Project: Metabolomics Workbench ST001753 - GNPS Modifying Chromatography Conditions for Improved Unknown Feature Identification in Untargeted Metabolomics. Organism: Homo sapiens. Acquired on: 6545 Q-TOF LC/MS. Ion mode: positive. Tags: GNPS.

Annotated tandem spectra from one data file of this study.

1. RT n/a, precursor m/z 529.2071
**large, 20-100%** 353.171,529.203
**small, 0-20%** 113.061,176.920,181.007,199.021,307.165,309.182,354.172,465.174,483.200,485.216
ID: Not annotated.

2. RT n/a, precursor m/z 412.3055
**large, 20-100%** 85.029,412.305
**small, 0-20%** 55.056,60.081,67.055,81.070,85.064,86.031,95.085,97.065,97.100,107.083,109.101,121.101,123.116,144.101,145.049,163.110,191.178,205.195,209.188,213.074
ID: Lipid: CAR 16:2;O (C23H41NO5, [M+H]+).
Fragment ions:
  412.305 precursor
  191.178 C14H23+
  145.049 C6H9O4+
  144.101 C7H14NO2+
  109.101 C8H13+
  97.100 C7H13+
  95.085 C7H11+
  85.029 C4H5O2+
  81.070 C6H9+
  67.055 C5H7+
  60.081 C3H10N+

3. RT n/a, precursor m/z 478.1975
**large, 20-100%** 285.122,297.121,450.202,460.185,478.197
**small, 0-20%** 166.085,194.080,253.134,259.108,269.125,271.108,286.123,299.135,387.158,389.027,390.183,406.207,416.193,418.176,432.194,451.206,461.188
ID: Composition C26H28N3O6+; not identified further. Estimated probability 1.00.
Fragment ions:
  478.197 precursor
  460.185 C26H26N3O5+ (H2O lost)
  450.202 C25H28N3O5+ (CO lost)
  387.158 C25H23O4+ (CH5N3O2 lost)
  297.121 C17H17N2O3+ (C9H11NO3 lost)
  285.122 C16H17N2O3+ (C10H11NO3 lost)
  271.108 C15H15N2O3+
Structure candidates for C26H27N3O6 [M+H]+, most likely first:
  C=CC1=C(C)C(=O)N=C1C=c1[nH]c(=Cc2[nH]c(C=O)c(C)c2CCC(=O)O)c(CCC(=O)O)c1C (in silico) 6%
  C=CC1=C(C)C(C=c2[nH]c(=Cc3[nH]c(C=O)c(C)c3CCC(=O)O)c(CCC(=O)O)c2C)=NC1=O (in silico) 6%
  none of these 88%

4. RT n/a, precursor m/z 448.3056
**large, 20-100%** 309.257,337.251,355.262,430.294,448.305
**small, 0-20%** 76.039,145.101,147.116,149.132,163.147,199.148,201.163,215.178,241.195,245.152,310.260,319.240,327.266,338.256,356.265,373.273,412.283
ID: Composition C26H42NO5+; not identified further. Class: Steroids and steroid derivatives. Estimated probability 1.00.
Fragment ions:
  448.305 precursor
  430.294 C26H40NO4+ (H2O lost)
  412.283 C26H38NO3+ (2 H2O lost)
  373.273 C24H37O3+ (C2H5NO2 lost)
  355.262 C24H35O2+ (C2H7NO3 lost)
  337.251 C24H33O+ (C2H9NO4 lost)
  319.240 C24H31+ (C2H11NO5 lost)
  309.257 C23H33+ (C3H9NO5 lost)
  241.195 C18H25+
  147.116 C11H15+
  145.101 C11H13+
  76.039 C2H6NO2+

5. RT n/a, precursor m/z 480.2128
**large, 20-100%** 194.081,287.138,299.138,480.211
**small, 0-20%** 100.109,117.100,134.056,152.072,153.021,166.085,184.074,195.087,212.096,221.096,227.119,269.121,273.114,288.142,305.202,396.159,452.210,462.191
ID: C26H30N3O6+; most likely C26H29N3O6 as [M+H]+. No structure assigned. Estimated probability 0.94.
Fragment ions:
  480.211 precursor
  299.138 C17H19N2O3+ (C9H11NO3 lost)
  287.138 C16H19N2O3+ (C10H11NO3 lost)
  194.081 C10H12NO3+
  166.085 C9H12NO2+
Structure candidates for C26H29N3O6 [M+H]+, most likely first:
  C=CC1=C(C)C(=Cc2[nH]c(Cc3[nH]c(C=O)c(C)c3CCC(=O)O)c(CCC(=O)O)c2C)NC1=O 22%
  C=CC1=C(C)C(=O)NC1=Cc1[nH]c(Cc2[nH]c(C=O)c(C)c2CCC(=O)O)c(CCC(=O)O)c1C 18%
  none of these 60%

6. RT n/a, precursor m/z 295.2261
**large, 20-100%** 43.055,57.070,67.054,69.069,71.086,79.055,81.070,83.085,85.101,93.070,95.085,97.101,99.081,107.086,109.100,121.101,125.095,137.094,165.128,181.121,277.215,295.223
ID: Composition C18H31O3+; not identified further. Estimated probability 1.00.
Fragment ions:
  295.223 precursor
  277.215 C18H29O2+ (H2O lost)
  165.128 C11H17O+ (C7H14O2 lost)
  125.095 C8H13O+ (C10H18O2 lost)
  121.101 C9H13+ (C9H18O3 lost)
  109.100 C8H13+ (C10H18O3 lost)
  107.086 C8H11+ (C10H20O3 lost)
  99.081 C6H11O+ (C12H20O2 lost)
  97.101 C7H13+ (C11H18O3 lost)
  95.085 C7H11+
  93.070 C7H9+
  85.101 C6H13+
  83.085 C6H11+
  81.070 C6H9+
  71.086 C5H11+
  69.069 C5H9+
  67.054 C5H7+
  57.070 C4H9+
  43.055 C3H7+

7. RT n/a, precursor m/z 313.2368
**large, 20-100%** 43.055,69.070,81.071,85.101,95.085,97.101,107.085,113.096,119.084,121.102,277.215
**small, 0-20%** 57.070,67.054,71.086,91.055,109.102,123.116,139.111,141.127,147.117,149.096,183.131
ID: Composition C18H33O4+; not identified further. Estimated probability 0.99.
Fragment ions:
  277.215 C18H29O2+ (2 H2O lost)
  149.096 C10H13O+ (C8H20O3 lost)
  147.117 C11H15+ (C7H18O4 lost)
  141.127 C9H17O+ (C9H16O3 lost)
  139.111 C9H15O+ (C9H18O3 lost)
  123.116 C9H15+ (C9H18O4 lost)
  121.102 C9H13+ (C9H20O4 lost)
  119.084 C9H11+ (C9H22O4 lost)
  113.096 C7H13O+
  107.085 C8H11+
  97.101 C7H13+
  95.085 C7H11+
  91.055 C7H7+
  85.101 C6H13+
  81.071 C6H9+
  71.086 C5H11+
  69.070 C5H9+
  67.054 C5H7+
  57.070 C4H9+
  43.055 C3H7+

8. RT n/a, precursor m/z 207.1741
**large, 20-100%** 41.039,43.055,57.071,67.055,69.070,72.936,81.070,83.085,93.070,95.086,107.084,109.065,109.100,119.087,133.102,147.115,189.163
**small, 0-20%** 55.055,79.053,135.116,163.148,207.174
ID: Composition C14H23O+; not identified further. Estimated probability 1.00.
Fragment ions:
  207.174 precursor
  189.163 C14H21+ (H2O lost)
  163.148 C12H19+ (C2H4O lost)
  135.116 C10H15+ (C4H8O lost)
  109.100 C8H13+ (C6H10O lost)
  109.065 C7H9O+ (C7H14 lost)
  95.086 C7H11+ (C7H12O lost)
  93.070 C7H9+ (C7H14O lost)
  83.085 C6H11+ (C8H12O lost)
  81.070 C6H9+ (C8H14O lost)
  79.053 C6H7+ (C8H16O lost)
  69.070 C5H9+ (C9H14O lost)
  67.055 C5H7+ (C9H16O lost)
  57.071 C4H9+ (C10H14O lost)
  55.055 C4H7+ (C10H16O lost)
  43.055 C3H7+ (C11H16O lost)
  41.039 C3H5+ (C11H18O lost)

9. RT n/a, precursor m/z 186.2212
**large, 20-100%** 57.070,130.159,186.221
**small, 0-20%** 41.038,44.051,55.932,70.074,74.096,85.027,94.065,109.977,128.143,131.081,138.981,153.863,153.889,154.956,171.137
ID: Composition C12H28N+; not identified further. Class: Organonitrogen compounds. Estimated probability 1.00.
Fragment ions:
  186.221 precursor
  130.159 C8H20N+ (C4H8 lost)
  74.096 C4H12N+ (C8H16 lost)
  57.070 C4H9+ (C8H19N lost)
  41.038 C3H5+ (C9H23N lost)

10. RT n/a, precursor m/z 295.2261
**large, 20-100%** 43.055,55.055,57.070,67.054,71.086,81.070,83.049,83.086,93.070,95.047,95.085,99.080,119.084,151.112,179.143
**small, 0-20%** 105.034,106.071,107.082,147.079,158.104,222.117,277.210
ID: Composition C18H31O3+; not identified further. Estimated probability 1.00.
Fragment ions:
  179.143 C12H19O+ (C6H12O2 lost)
  151.112 C10H15O+ (C8H16O2 lost)
  105.034 C7H5O+ (C11H26O2 lost)
  99.080 C6H11O+ (C12H20O2 lost)
  95.085 C7H11+
  93.070 C7H9+
  83.086 C6H11+
  83.049 C5H7O+
  81.070 C6H9+
  71.086 C5H11+
  67.054 C5H7+
  57.070 C4H9+
  55.055 C4H7+
  43.055 C3H7+

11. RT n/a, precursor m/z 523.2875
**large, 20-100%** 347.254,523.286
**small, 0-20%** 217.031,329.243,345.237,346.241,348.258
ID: C26H44NaO9+; most likely C26H44O9 as [M+Na]+. No structure assigned. Estimated probability 0.99.
Fragment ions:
  523.286 precursor
  347.254 C20H36NaO3+ (C6H8O6 lost)
  329.243 C20H34NaO2+ (C6H10O7 lost)

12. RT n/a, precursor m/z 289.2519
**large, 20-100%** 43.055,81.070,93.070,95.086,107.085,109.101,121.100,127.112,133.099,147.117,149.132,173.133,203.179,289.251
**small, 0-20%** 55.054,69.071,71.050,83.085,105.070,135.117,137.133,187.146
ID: Composition C20H33O+; not identified further. Estimated probability 1.00.
Fragment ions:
  289.251 precursor
  203.179 C15H23+ (C5H10O lost)
  173.133 C13H17+ (C7H16O lost)
  149.132 C11H17+ (C9H16O lost)
  147.117 C11H15+ (C9H18O lost)
  137.133 C10H17+ (C10H16O lost)
  135.117 C10H15+ (C10H18O lost)
  127.112 C8H15O+ (C12H18 lost)
  121.100 C9H13+ (C11H20O lost)
  109.101 C8H13+ (C12H20O lost)
  107.085 C8H11+ (C12H22O lost)
  105.070 C8H9+ (C12H24O lost)
  95.086 C7H11+ (C13H22O lost)
  93.070 C7H9+ (C13H24O lost)
  83.085 C6H11+
  81.070 C6H9+
  55.054 C4H7+
  43.055 C3H7+

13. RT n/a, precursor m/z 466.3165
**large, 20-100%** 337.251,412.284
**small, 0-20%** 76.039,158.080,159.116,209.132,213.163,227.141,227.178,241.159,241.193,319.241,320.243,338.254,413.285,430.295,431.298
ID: Level 2: glycocholic acid | C26H43NO6 | [M+H]+ | CC(CCC(=O)NCC(=O)O)C1CCC2C3C(O)CC4CC(O)CCC4(C)C3CC(O)C12C.
Fragment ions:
  430.295 C26H40NO4+ (2 H2O lost)
  412.284 C26H38NO3+ (3 H2O lost)
  337.251 C24H33O+ (C2H11NO5 lost)
  319.241 C24H31+ (C2H13NO6 lost)
  213.163 C16H21+
  209.132 C16H17+
  159.116 C12H15+
  158.080 C7H12NO3+ from *C(C)CCC(=O)NCC(=O)O
  76.039 C2H6NO2+

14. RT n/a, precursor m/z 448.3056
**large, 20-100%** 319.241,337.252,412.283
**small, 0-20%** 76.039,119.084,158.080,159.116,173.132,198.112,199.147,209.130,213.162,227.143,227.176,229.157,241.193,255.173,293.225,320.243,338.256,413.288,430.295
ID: Composition C26H42NO5+; not identified further. Class: Steroids and steroid derivatives. Estimated probability 1.00.
Fragment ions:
  430.295 C26H40NO4+ (H2O lost)
  412.283 C26H38NO3+ (2 H2O lost)
  337.252 C24H33O+ (C2H9NO4 lost)
  319.241 C24H31+ (C2H11NO5 lost)
  227.143 C16H19O+
  213.162 C16H21+
  199.147 C15H19+
  198.112 C10H16NO3+
  173.132 C13H17+
  159.116 C12H15+
  76.039 C2H6NO2+

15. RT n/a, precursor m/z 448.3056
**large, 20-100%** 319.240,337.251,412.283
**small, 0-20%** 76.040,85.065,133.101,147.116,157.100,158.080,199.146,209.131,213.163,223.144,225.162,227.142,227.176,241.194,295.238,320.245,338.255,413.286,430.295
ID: Composition C26H42NO5+; not identified further. Estimated probability 1.00.
Fragment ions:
  430.295 C26H40NO4+ (H2O lost)
  412.283 C26H38NO3+ (2 H2O lost)
  337.251 C24H33O+ (C2H9NO4 lost)
  319.240 C24H31+ (C2H11NO5 lost)
  227.142 C16H19O+
  213.163 C16H21+
  209.131 C16H17+
  158.080 C7H12NO3+
  85.065 C5H9O+
  76.040 C2H6NO2+

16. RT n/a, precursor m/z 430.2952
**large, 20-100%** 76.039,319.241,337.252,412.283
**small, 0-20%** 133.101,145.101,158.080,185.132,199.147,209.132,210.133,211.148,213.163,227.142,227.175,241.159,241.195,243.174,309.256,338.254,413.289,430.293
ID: Neutral formula C26H43NO6 ([M+H-2H2O]+); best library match glycocholic acid, SMILES C1C(O)CCC2(C)C1CC(O)C1C2CC(O)C2(C)C(C(C)CCC(=O)NCC(=O)O)CCC12.
Fragment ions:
  430.293 precursor
  412.283 C26H38NO3+ (H2O lost)
  337.252 C24H33O+ (C2H7NO3 lost)
  319.241 C24H31+ (C2H9NO4 lost)
  243.174 C17H23O+ (C9H17NO3 lost)
  241.195 C18H25+ (C8H15NO4 lost)
  241.159 C17H21O+ (C9H19NO3 lost)
  227.142 C16H19O+
  213.163 C16H21+
  211.148 C16H19+
  209.132 C16H17+
  199.147 C15H19+
  185.132 C14H17+
  158.080 C7H12NO3+ from *C(C)CCC(=O)NCC(=O)O
  145.101 C11H13+
  133.101 C10H13+
  76.039 C2H6NO2+

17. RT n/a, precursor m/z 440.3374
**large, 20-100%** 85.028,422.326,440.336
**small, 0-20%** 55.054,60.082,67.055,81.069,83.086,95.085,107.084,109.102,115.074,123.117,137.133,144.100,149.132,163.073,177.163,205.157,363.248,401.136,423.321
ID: Level 3: CAR 18:2;O | C25H45NO5 | [M+H]+.
Fragment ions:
  440.336 precursor
  422.326 C25H44NO4+ (H2O lost)
  177.163 C13H21+
  149.132 C11H17+
  137.133 C10H17+
  123.117 C9H15+
  109.102 C8H13+
  95.085 C7H11+
  85.028 C4H5O2+
  83.086 C6H11+
  81.069 C6H9+
  67.055 C5H7+
  55.054 C4H7+

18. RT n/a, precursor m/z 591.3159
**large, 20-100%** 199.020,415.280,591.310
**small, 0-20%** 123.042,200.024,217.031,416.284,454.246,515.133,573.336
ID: C30H48NaO10+; most likely C30H48O10 as [M+Na]+. No structure assigned. Class: Steroids and steroid derivatives. Estimated probability 0.96.
Fragment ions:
  591.310 precursor
  415.280 C24H40NaO4+ (C6H8O6 lost)
  217.031 C6H10NaO7+
  199.020 C6H8NaO6+
Structure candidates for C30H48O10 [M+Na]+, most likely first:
  chenodeoxycholoyl-24-O-(beta-glucuronate), CC(CCC(=O)OC1OC(C(=O)O)C(O)C(O)C1O)C1CCC2C3C(O)CC4CC(O)CCC4(C)C3CCC12C 18%
  hyodeoxycholate 6-O-(beta-glucuronate), CC(CCC(=O)O)C1CCC2C3CC(OC4OC(C(=O)O)C(O)C(O)C4O)C4CC(O)CCC4(C)C3CCC12C 10%
  CC(CCC(=O)O)C1CCC2C3C(O)CC4CC(OC5OC(C(=O)O)C(O)C(O)C5O)CCC4(C)C3CCC12C 7%
  deoxycholoyl-24-O-(beta-glucuronate), CC(CCC(=O)OC1OC(C(=O)O)C(O)C(O)C1O)C1CCC2C3CCC4CC(O)CCC4(C)C3CC(O)C12C 7%
  none of these 58%

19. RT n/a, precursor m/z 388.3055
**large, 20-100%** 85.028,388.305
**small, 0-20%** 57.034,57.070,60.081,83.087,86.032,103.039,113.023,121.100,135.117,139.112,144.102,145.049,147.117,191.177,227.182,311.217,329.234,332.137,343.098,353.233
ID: Level 3: CAR 14:0;O | C21H41NO5 | [M+H]+.
Fragment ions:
  388.305 precursor
  145.049 C6H9O4+
  144.102 C7H14NO2+
  103.039 C4H7O3+
  85.028 C4H5O2+
  60.081 C3H10N+

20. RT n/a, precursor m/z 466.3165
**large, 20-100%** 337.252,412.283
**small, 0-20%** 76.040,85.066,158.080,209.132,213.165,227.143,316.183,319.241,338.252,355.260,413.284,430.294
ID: C26H43NO6, [M+H]+: glycocholic acid or an isomer (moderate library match). CC(CCC(=O)NCC(=O)O)C1CCC2C3C(O)CC4CC(O)CCC4(C)C3CC(O)C12C.
Fragment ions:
  430.294 C26H40NO4+ (2 H2O lost)
  412.283 C26H38NO3+ (3 H2O lost)
  337.252 C24H33O+ (C2H11NO5 lost)
  319.241 C24H31+ (C2H13NO6 lost)
  227.143 C16H19O+
  209.132 C16H17+
  158.080 C7H12NO3+
  76.040 C2H6NO2+

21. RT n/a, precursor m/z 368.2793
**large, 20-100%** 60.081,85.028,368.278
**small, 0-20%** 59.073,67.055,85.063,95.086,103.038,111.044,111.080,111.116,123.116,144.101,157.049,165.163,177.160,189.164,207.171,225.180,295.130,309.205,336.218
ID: Lipid: CAR 14:2 (C21H37NO4, [M+H]+).
Fragment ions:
  368.278 precursor
  189.164 C14H21+ (C7H17NO4 lost)
  165.163 C12H21+
  123.116 C9H15+
  95.086 C7H11+
  85.028 C4H5O2+
  60.081 C3H10N+

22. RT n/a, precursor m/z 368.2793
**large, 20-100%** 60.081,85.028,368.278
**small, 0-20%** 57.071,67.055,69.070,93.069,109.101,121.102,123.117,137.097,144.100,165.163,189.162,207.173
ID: acylcarnitine; CAR 14:2; C21H37NO4; [M+H]+.
Fragment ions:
  368.278 precursor
  165.163 C12H21+
  123.117 C9H15+
  109.101 C8H13+
  85.028 C4H5O2+
  60.081 C3H10N+

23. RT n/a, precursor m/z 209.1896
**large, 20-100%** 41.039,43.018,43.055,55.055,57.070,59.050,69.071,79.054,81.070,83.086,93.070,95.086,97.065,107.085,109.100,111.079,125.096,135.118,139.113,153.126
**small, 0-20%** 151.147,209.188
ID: Composition C14H25O+; not identified further. Estimated probability 1.00.
Fragment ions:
  209.188 precursor
  153.126 C10H17O+ (C4H8 lost)
  125.096 C8H13O+ (C6H12 lost)
  109.100 C8H13+ (C6H12O lost)
  107.085 C8H11+ (C6H14O lost)
  97.065 C6H9O+ (C8H16 lost)
  95.086 C7H11+ (C7H14O lost)
  93.070 C7H9+ (C7H16O lost)
  83.086 C6H11+ (C8H14O lost)
  81.070 C6H9+ (C8H16O lost)
  79.054 C6H7+ (C8H18O lost)
  69.071 C5H9+ (C9H16O lost)
  59.050 C3H7O+ (C11H18 lost)
  57.070 C4H9+ (C10H16O lost)
  55.055 C4H7+ (C10H18O lost)
  43.055 C3H7+ (C11H18O lost)
  43.018 C2H3O+ (C12H22 lost)
  41.039 C3H5+ (C11H20O lost)

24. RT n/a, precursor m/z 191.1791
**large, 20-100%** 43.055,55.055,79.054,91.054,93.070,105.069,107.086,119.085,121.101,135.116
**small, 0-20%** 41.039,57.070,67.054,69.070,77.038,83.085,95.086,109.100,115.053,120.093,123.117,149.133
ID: Composition C14H23+; not identified further. Estimated probability 1.00.
Fragment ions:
  135.116 C10H15+ (C4H8 lost)
  123.117 C9H15+ (C5H8 lost)
  121.101 C9H13+ (C5H10 lost)
  119.085 C9H11+ (C5H12 lost)
  109.100 C8H13+ (C6H10 lost)
  107.086 C8H11+ (C6H12 lost)
  105.069 C8H9+ (C6H14 lost)
  95.086 C7H11+ (C7H12 lost)
  93.070 C7H9+ (C7H14 lost)
  91.054 C7H7+ (C7H16 lost)
  83.085 C6H11+ (C8H12 lost)
  79.054 C6H7+ (C8H16 lost)
  77.038 C6H5+ (C8H18 lost)
  69.070 C5H9+ (C9H14 lost)
  67.054 C5H7+ (C9H16 lost)
  57.070 C4H9+ (C10H14 lost)
  55.055 C4H7+ (C10H16 lost)
  43.055 C3H7+ (C11H16 lost)
  41.039 C3H5+ (C11H18 lost)

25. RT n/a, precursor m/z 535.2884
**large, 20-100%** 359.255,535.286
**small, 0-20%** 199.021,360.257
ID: C27H44NaO9+; most likely C27H44O9 as [M+Na]+. No structure assigned. Estimated probability 0.98.
Fragment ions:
  535.286 precursor
  359.255 C21H36NaO3+ (C6H8O6 lost)
Structure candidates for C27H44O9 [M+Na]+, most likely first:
  Pregnanetriol 3a-O-b-glucuronide, CC(O)C1(O)CCC2C3CCC4CC(OC5OC(C(=O)O)C(O)C(O)C5O)CCC4(C)C3CCC21C 9%
  CC(O)C1CCC2C3CC(O)C4CC(OC5OC(C(=O)O)C(O)C(O)C5O)CCC4(C)C3CCC12C 4%
  none of these 87%
